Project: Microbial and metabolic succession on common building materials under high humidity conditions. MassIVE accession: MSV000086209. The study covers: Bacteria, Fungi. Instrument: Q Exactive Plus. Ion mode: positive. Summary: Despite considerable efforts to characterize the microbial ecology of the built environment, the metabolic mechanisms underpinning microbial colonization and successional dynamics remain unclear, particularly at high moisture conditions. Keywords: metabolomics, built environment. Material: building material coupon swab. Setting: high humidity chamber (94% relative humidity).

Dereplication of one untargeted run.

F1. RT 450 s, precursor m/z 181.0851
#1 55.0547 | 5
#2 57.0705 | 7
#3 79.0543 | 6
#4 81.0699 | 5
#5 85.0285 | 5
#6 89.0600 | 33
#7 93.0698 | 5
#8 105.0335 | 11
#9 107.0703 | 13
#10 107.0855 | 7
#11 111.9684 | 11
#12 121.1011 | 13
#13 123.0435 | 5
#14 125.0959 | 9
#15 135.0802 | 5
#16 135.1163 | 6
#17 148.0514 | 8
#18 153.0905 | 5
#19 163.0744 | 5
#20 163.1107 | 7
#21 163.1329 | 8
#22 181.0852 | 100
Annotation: The ion is C10H13O3+. Estimated probability 1.00.
Peak formulas, by exact mass: 181.0852 = precursor | 163.0744 = C10H11O2+ | 153.0905 = C9H13O2+ | 148.0514 = C9H8O2+• | 135.0802 = C9H11O+ | 125.0959 = C8H13O+ | 123.0435 = C7H7O2+ | 107.0855 = C8H11+ | 105.0335 = C7H5O+ | 93.0698 = C7H9+ | 89.0600 = C4H9O2+ | 85.0285 = C4H5O2+ | 81.0699 = C6H9+ | 79.0543 = C6H7+ | 57.0705 = C4H9+ | 55.0547 = C4H7+

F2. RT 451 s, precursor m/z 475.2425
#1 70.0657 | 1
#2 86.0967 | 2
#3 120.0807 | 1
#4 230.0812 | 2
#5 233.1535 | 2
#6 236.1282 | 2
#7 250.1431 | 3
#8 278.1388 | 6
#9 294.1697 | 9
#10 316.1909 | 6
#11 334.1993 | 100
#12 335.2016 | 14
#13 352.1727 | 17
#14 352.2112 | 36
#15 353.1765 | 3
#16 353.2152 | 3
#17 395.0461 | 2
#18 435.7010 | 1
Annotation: Unassigned.

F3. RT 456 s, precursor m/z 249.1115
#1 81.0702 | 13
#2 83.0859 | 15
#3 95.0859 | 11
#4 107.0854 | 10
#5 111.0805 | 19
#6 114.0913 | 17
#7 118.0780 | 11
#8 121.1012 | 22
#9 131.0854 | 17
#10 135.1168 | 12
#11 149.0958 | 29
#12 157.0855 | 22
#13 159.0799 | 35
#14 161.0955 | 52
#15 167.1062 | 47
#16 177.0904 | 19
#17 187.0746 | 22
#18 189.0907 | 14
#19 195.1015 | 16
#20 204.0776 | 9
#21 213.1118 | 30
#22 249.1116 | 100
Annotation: The ion is C14H17O4+. Estimated probability 0.98.
Peak formulas, by exact mass: 249.1116 = precursor | 204.0776 = C12H12O3+• | 195.1015 = C11H15O3+ | 189.0907 = C12H13O2+ | 187.0746 = C12H11O2+ | 177.0904 = C11H13O2+ | 167.1062 = C10H15O2+ | 161.0955 = C11H13O+ | 159.0799 = C11H11O+ | 157.0855 = C8H13O3+ | 149.0958 = C10H13O+ | 135.1168 = C10H15+ | 131.0854 = C10H11+ | 121.1012 = C9H13+ | 118.0780 = C9H10+• | 111.0805 = C7H11O+ | 107.0854 = C8H11+ | 95.0859 = C7H11+ | 83.0859 = C6H11+ | 81.0702 = C6H9+

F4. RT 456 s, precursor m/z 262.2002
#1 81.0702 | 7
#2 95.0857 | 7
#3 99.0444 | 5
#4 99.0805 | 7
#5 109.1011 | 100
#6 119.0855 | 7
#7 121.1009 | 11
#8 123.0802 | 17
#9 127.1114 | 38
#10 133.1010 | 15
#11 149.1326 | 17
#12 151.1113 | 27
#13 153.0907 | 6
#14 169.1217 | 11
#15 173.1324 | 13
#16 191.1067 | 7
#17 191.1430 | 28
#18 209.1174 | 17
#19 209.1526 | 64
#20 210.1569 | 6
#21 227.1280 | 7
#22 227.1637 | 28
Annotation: Likely formula C13H24O4 ([M+NH4]+, ion C13H28NO4+). Estimated probability 0.94.
Peak formulas, by exact mass: 227.1637 = C13H23O3+ | 209.1526 = C13H21O2+ | 191.1430 = C13H19O+ | 173.1324 = C13H17+ | 169.1217 = C10H17O2+ | 151.1113 = C10H15O+ | 149.1326 = C11H17+ | 133.1010 = C10H13+ | 127.1114 = C8H15O+ | 123.0802 = C8H11O+ | 121.1009 = C9H13+ | 119.0855 = C9H11+ | 109.1011 = C8H13+ | 99.0805 = C6H11O+ | 99.0444 = C5H7O2+ | 95.0857 = C7H11+ | 81.0702 = C6H9+

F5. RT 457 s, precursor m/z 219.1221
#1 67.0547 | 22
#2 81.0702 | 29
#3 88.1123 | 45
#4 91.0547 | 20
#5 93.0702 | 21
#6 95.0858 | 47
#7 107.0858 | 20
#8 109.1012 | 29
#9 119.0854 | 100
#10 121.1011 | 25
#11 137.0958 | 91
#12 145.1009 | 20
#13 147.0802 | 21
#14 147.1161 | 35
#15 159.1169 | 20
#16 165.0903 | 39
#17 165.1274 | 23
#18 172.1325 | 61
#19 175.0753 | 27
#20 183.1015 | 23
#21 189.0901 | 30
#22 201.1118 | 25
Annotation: The ion is C10H19O5+. Estimated probability 0.99.
Peak formulas, by exact mass: 201.1118 = C10H17O4+ | 183.1015 = C10H15O3+ | 165.0903 = C10H13O2+ | 147.0802 = C10H11O+ | 137.0958 = C9H13O+ | 121.1011 = C9H13+ | 119.0854 = C9H11+ | 109.1012 = C8H13+ | 107.0858 = C8H11+ | 95.0858 = C7H11+ | 93.0702 = C7H9+ | 91.0547 = C7H7+ | 81.0702 = C6H9+ | 67.0547 = C5H7+

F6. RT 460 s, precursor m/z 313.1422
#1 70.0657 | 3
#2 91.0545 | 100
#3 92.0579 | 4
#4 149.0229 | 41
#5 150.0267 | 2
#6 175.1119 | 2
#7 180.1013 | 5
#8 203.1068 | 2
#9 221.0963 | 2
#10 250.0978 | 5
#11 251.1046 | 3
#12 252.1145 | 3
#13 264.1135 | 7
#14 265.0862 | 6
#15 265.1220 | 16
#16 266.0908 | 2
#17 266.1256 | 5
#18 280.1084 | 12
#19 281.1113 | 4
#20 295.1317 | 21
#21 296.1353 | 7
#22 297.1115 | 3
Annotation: The ion is C19H21O4+. Likely class: Benzene and substituted derivatives. Estimated probability 1.00.
Peak formulas, by exact mass: 295.1317 = C19H19O3+ | 280.1084 = C18H16O3+• | 265.1220 = C18H17O2+ | 265.0862 = C17H13O3+ | 149.0229 = C8H5O3+ | 91.0545 = C7H7+

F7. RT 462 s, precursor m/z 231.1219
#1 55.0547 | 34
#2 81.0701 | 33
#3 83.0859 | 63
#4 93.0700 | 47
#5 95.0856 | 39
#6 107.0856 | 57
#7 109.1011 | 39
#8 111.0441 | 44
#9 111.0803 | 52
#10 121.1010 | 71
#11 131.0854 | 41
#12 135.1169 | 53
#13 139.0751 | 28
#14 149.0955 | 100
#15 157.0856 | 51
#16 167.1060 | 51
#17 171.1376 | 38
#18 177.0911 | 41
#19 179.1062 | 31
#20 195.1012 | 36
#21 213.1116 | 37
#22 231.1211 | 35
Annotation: The ion is C11H19O5+. Estimated probability 1.00.
Peak formulas, by exact mass: 231.1211 = precursor | 213.1116 = C11H17O4+ | 195.1012 = C11H15O3+ | 177.0911 = C11H13O2+ | 167.1060 = C10H15O2+ | 157.0856 = C8H13O3+ | 149.0955 = C10H13O+ | 139.0751 = C8H11O2+ | 135.1169 = C10H15+ | 131.0854 = C10H11+ | 121.1010 = C9H13+ | 111.0803 = C7H11O+ | 111.0441 = C6H7O2+ | 109.1011 = C8H13+ | 107.0856 = C8H11+ | 95.0856 = C7H11+ | 93.0700 = C7H9+ | 83.0859 = C6H11+ | 81.0701 = C6H9+ | 55.0547 = C4H7+

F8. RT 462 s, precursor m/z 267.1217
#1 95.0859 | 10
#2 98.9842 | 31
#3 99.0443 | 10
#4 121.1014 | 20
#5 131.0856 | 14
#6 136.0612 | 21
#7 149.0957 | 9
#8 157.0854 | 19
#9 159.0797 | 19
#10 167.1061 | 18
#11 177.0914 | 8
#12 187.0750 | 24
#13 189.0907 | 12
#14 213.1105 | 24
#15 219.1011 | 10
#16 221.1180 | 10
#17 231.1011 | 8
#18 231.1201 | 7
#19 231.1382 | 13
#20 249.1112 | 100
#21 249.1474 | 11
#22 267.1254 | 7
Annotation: Likely formula C14H18O5 ([M+H]+, ion C14H19O5+). Estimated probability 0.92.
Peak formulas, by exact mass: 267.1254 = precursor | 249.1112 = C14H17O4+ | 231.1011 = C14H15O3+ | 221.1180 = C13H17O3+ | 219.1011 = C13H15O3+ | 189.0907 = C12H13O2+ | 187.0750 = C12H11O2+ | 177.0914 = C11H13O2+ | 167.1061 = C10H15O2+ | 159.0797 = C11H11O+ | 157.0854 = C8H13O3+ | 149.0957 = C10H13O+ | 131.0856 = C10H11+ | 121.1014 = C9H13+ | 99.0443 = C5H7O2+ | 95.0859 = C7H11+
Possible structures for C14H18O5 [M+H]+ (probability): 3-methoxyl-botryosphaerone D, CCc1c(OC)cc2c(c1O)C(=O)CC(OC)C2O: 0.09 | COc1cc2c(c(O)c1C(C)OC)C(=O)CCC2O: 0.03 | something else: 0.88

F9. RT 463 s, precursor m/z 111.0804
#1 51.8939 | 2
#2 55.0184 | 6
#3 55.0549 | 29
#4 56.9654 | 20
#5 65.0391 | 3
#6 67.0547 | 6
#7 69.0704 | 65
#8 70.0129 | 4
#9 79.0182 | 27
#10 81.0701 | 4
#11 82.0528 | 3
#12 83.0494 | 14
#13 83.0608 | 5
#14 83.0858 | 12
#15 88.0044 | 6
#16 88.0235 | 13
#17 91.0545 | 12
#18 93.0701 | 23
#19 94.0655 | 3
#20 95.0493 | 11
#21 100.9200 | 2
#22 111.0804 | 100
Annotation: The ion is C7H11O+. Estimated probability 0.99. Possibly an in-source product of F7.
Peak formulas, by exact mass: 111.0804 = precursor | 95.0493 = C6H7O+ | 93.0701 = C7H9+ | 83.0858 = C6H11+ | 83.0494 = C5H7O+ | 81.0701 = C6H9+ | 69.0704 = C5H9+ | 67.0547 = C5H7+ | 65.0391 = C5H5+ | 55.0549 = C4H7+ | 55.0184 = C3H3O+

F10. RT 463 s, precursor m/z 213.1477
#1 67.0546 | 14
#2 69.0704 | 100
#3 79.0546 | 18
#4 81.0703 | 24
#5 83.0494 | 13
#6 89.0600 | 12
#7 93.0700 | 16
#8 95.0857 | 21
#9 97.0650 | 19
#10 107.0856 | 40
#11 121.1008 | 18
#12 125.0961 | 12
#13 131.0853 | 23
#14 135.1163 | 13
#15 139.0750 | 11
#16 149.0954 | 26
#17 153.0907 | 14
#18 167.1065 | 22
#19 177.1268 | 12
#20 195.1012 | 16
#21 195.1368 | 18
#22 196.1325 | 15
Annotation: The ion is C12H21O3+. Estimated probability 1.00.
Peak formulas, by exact mass: 177.1268 = C12H17O+ | 167.1065 = C10H15O2+ | 153.0907 = C9H13O2+ | 149.0954 = C10H13O+ | 139.0750 = C8H11O2+ | 135.1163 = C10H15+ | 131.0853 = C10H11+ | 125.0961 = C8H13O+ | 121.1008 = C9H13+ | 107.0856 = C8H11+ | 97.0650 = C6H9O+ | 95.0857 = C7H11+ | 93.0700 = C7H9+ | 83.0494 = C5H7O+ | 81.0703 = C6H9+ | 79.0546 = C6H7+ | 69.0704 = C5H9+ | 67.0546 = C5H7+

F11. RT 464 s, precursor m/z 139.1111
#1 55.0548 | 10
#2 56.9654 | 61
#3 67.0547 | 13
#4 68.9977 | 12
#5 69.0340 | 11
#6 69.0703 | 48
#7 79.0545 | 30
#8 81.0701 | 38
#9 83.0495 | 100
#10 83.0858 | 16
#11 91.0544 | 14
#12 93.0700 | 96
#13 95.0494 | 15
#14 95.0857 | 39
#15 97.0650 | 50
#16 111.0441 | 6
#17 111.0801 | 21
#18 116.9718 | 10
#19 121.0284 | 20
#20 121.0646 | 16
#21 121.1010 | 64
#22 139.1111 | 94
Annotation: The ion is C9H15O+. Estimated probability 1.00.
Peak formulas, by exact mass: 139.1111 = precursor | 121.1010 = C9H13+ | 111.0801 = C7H11O+ | 97.0650 = C6H9O+ | 95.0857 = C7H11+ | 95.0494 = C6H7O+ | 93.0700 = C7H9+ | 91.0544 = C7H7+ | 83.0858 = C6H11+ | 83.0495 = C5H7O+ | 81.0701 = C6H9+ | 79.0545 = C6H7+ | 69.0703 = C5H9+ | 69.0340 = C4H5O+ | 67.0547 = C5H7+ | 55.0548 = C4H7+

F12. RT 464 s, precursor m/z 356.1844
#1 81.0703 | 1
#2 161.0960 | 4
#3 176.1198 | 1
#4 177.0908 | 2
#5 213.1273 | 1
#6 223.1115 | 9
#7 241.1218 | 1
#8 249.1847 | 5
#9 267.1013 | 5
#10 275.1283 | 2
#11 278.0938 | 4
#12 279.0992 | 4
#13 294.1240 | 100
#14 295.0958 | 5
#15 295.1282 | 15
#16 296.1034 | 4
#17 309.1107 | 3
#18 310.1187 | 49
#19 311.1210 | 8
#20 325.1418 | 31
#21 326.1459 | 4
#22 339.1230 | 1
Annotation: Neutral formula C21H25NO4 ([M+H]+); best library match Glaucine, SMILES c1(OC)c(OC)cc2c3c1-c1cc(OC)c(OC)cc1CC3N(C)CC2. (Alkaloids and derivatives > Aporphines).
Peak formulas, by exact mass: 325.1418 = C20H21O4+ | 310.1187 = C19H18O4+• | 294.1240 = C19H18O3+•

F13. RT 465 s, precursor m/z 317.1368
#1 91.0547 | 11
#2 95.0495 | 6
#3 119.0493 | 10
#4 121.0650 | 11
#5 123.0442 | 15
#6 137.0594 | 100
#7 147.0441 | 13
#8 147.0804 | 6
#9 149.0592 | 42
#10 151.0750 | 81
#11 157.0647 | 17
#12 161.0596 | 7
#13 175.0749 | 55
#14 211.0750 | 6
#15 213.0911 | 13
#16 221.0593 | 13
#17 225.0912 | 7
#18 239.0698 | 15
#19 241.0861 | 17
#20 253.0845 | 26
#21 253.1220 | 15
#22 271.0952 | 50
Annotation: Likely formula C18H20O5 ([M+H]+, ion C18H21O5+). Estimated probability 0.94.
Peak formulas, by exact mass: 271.0952 = C16H15O4+ | 253.1220 = C17H17O2+ | 241.0861 = C15H13O3+ | 239.0698 = C15H11O3+ | 225.0912 = C15H13O2+ | 221.0593 = C15H9O2+ | 213.0911 = C14H13O2+ | 211.0750 = C14H11O2+ | 175.0749 = C11H11O2+ | 161.0596 = C10H9O2+ | 157.0647 = C11H9O+ | 151.0750 = C9H11O2+ | 149.0592 = C9H9O2+ | 147.0804 = C10H11O+ | 147.0441 = C9H7O2+ | 137.0594 = C8H9O2+ | 123.0442 = C7H7O2+ | 121.0650 = C8H9O+ | 119.0493 = C8H7O+ | 95.0495 = C6H7O+ | 91.0547 = C7H7+

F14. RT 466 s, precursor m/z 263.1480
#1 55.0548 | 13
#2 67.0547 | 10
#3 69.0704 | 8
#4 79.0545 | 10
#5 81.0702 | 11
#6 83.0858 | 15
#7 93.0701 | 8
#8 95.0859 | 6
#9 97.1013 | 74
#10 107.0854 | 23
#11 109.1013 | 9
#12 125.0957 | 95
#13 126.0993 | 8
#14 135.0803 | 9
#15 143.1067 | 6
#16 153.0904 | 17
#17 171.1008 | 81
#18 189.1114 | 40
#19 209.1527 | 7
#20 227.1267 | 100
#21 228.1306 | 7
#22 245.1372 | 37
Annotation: Level 3: C12H22O6 | [M+H]+ | MG 9:1;O2 or isomer. Only the carbons, unsaturation and extra oxygens of the chain are known.
Peak formulas, by exact mass: 245.1372 = C12H21O5+ | 227.1267 = C12H19O4+ | 189.1114 = C9H17O4+ | 171.1008 = C9H15O3+ | 153.0904 = C9H13O2+ | 143.1067 = C8H15O2+ | 135.0803 = C9H11O+ | 125.0957 = C8H13O+ | 109.1013 = C8H13+ | 107.0854 = C8H11+ | 97.1013 = C7H13+ | 95.0859 = C7H11+ | 93.0701 = C7H9+ | 83.0858 = C6H11+ | 81.0702 = C6H9+ | 79.0545 = C6H7+ | 69.0704 = C5H9+ | 67.0547 = C5H7+ | 55.0548 = C4H7+

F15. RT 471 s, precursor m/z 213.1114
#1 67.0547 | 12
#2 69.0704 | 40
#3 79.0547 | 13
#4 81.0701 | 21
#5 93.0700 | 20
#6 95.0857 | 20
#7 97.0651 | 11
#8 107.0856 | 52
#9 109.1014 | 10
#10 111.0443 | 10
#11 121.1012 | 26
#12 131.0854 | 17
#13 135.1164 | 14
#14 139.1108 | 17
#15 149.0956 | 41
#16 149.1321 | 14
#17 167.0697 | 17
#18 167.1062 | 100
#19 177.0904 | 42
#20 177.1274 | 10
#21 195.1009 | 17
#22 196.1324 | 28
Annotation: Likely formula C11H16O4 ([M+H]+, ion C11H17O4+). Estimated probability 0.97.
Peak formulas, by exact mass: 195.1009 = C11H15O3+ | 177.0904 = C11H13O2+ | 167.1062 = C10H15O2+ | 167.0697 = C9H11O3+ | 149.0956 = C10H13O+ | 139.1108 = C9H15O+ | 135.1164 = C10H15+ | 131.0854 = C10H11+ | 121.1012 = C9H13+ | 111.0443 = C6H7O2+ | 109.1014 = C8H13+ | 107.0856 = C8H11+ | 97.0651 = C6H9O+ | 95.0857 = C7H11+ | 93.0700 = C7H9+ | 81.0701 = C6H9+ | 79.0547 = C6H7+ | 69.0704 = C5H9+ | 67.0547 = C5H7+

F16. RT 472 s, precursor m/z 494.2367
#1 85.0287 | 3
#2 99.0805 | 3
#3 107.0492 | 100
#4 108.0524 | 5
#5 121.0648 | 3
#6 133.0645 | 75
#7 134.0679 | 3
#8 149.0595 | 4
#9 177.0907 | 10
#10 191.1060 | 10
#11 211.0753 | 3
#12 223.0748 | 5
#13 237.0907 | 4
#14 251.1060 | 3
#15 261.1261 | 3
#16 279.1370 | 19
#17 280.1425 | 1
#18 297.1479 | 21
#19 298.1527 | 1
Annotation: Putatively 1,7-bis(4-hydroxyphenyl)-5-[(2R,3R,4S,5S,6R)-3,4,5-trihydroxy-6-(hydroxymethyl)oxan-2-yl]oxyheptan-3-one (C25H32O9, [M+NH4]+): O=C(CCc1ccc(O)cc1)CC(CCc1ccc(O)cc1)OC1OC(CO)C(O)C(O)C1O Regioisomers cannot be ruled out by MS2.
Peak formulas, by exact mass: 297.1479 = C19H21O3+ | 191.1060 = C12H15O2+ | 177.0907 = C11H13O2+ | 149.0595 = C9H9O2+ | 133.0645 = C9H9O+ | 121.0648 = C8H9O+ | 107.0492 = C7H7O+ | 85.0287 = C4H5O2+

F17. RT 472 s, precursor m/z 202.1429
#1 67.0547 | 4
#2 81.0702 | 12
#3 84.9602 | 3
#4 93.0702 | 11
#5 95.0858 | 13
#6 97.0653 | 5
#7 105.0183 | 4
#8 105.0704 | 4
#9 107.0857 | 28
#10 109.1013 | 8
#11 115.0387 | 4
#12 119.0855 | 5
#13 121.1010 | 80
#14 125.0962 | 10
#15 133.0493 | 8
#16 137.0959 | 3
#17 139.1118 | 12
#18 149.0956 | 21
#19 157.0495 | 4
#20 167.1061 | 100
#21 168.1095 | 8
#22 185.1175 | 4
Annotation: Likely formula C10H16O3 ([M+NH4]+, ion C10H20NO3+). Estimated probability 0.96.
Peak formulas, by exact mass: 185.1175 = C10H17O3+ | 167.1061 = C10H15O2+ | 149.0956 = C10H13O+ | 139.1118 = C9H15O+ | 125.0962 = C8H13O+ | 121.1010 = C9H13+ | 119.0855 = C9H11+ | 109.1013 = C8H13+ | 107.0857 = C8H11+ | 97.0653 = C6H9O+ | 95.0858 = C7H11+ | 93.0702 = C7H9+ | 81.0702 = C6H9+

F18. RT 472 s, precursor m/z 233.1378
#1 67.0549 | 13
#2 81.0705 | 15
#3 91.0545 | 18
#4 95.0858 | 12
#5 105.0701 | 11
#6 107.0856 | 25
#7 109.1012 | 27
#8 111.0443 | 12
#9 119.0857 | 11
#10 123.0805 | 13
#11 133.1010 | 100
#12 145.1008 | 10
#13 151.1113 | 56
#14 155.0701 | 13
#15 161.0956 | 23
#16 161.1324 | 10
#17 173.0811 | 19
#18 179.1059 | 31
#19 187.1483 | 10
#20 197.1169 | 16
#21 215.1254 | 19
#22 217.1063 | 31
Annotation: Likely formula C11H20O5 ([M+H]+, ion C11H21O5+). Estimated probability 0.97.
Peak formulas, by exact mass: 217.1063 = C10H17O5+ | 197.1169 = C11H17O3+ | 179.1059 = C11H15O2+ | 173.0811 = C8H13O4+ | 161.0956 = C11H13O+ | 155.0701 = C8H11O3+ | 151.1113 = C10H15O+ | 133.1010 = C10H13+ | 123.0805 = C8H11O+ | 119.0857 = C9H11+ | 111.0443 = C6H7O2+ | 109.1012 = C8H13+ | 107.0856 = C8H11+ | 105.0701 = C8H9+ | 95.0858 = C7H11+ | 91.0545 = C7H7+ | 81.0705 = C6H9+ | 67.0549 = C5H7+
Possible structures for C11H20O5 [M+H]+ (probability): 3-hydroxyundecanedioic acid, O=C(O)CCCCCCCC(O)CC(=O)O: 0.15 | something else: 0.85

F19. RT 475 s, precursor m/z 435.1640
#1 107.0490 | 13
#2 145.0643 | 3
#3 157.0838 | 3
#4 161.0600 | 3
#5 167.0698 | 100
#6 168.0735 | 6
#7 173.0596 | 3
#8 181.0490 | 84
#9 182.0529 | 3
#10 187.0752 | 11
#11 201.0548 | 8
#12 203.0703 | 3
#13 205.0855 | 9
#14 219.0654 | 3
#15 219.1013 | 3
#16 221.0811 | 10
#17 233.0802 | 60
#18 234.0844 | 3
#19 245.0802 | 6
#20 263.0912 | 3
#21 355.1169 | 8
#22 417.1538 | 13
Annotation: Likely formula C22H26O9 ([M+H]+, ion C22H27O9+). Likely class: Furanoid lignans. Estimated probability 0.97.
Peak formulas, by exact mass: 417.1538 = C22H25O8+ | 355.1169 = C20H19O6+ | 245.0802 = C14H13O4+ | 233.0802 = C13H13O4+ | 221.0811 = C12H13O4+ | 205.0855 = C12H13O3+ | 201.0548 = C12H9O3+ | 187.0752 = C12H11O2+ | 181.0490 = C9H9O4+ | 167.0698 = C9H11O3+ | 107.0490 = C7H7O+
Possible structures for C22H26O9 [M+H]+ (probability): Ciwujiatone, COc1cc(C(=O)C2COC(c3cc(OC)c(O)c(OC)c3)C2CO)cc(OC)c1O: 0.45 | COc1cc(C2OCC3C2COC3(O)c2cc(OC)c(O)c(OC)c2)cc(OC)c1O (in silico): 0.03 | something else: 0.52

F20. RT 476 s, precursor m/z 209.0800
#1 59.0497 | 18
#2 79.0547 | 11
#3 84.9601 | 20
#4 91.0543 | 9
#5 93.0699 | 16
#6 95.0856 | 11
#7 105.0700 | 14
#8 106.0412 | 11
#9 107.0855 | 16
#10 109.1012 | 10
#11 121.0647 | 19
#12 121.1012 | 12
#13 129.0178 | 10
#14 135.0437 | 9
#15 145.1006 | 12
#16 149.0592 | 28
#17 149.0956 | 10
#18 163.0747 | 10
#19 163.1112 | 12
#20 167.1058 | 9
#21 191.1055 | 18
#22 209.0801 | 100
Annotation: The ion is C11H13O4+. Estimated probability 1.00.
Peak formulas, by exact mass: 209.0801 = precursor | 163.0747 = C10H11O2+ | 149.0592 = C9H9O2+ | 135.0437 = C8H7O2+ | 129.0178 = C5H5O4+ | 121.1012 = C9H13+ | 121.0647 = C8H9O+ | 109.1012 = C8H13+ | 107.0855 = C8H11+ | 106.0412 = C7H6O+• | 105.0700 = C8H9+ | 95.0856 = C7H11+ | 93.0699 = C7H9+ | 91.0543 = C7H7+ | 79.0547 = C6H7+ | 59.0497 = C3H7O+
